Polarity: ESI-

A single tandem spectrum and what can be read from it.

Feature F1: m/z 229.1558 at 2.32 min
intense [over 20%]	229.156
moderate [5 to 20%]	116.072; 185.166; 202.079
Likely formula C11H22N2O3 ([M-H]-, ion C11H21N2O3-).
Fragment ions: m/z 229.156 C11H21N2O3- precursor | m/z 185.166 C10H21N2O- loss of CO2 | m/z 116.072 C5H10NO2- loss of C6H11NO
Ranked candidates for C11H22N2O3 [M-H]-: 30% Leucylvaline, CC(C)CC(N)C(=O)NC(C(=O)O)C(C)C | 8% H-Ile-Val-OH, CCC(C)C(N)C(=O)NC(C(=O)O)C(C)C | 5% 2-[[3-methyl-2-(methylamino)butanoyl]amino]pentanoic acid, CCCC(NC(=O)C(NC)C(C)C)C(=O)O | 57% other
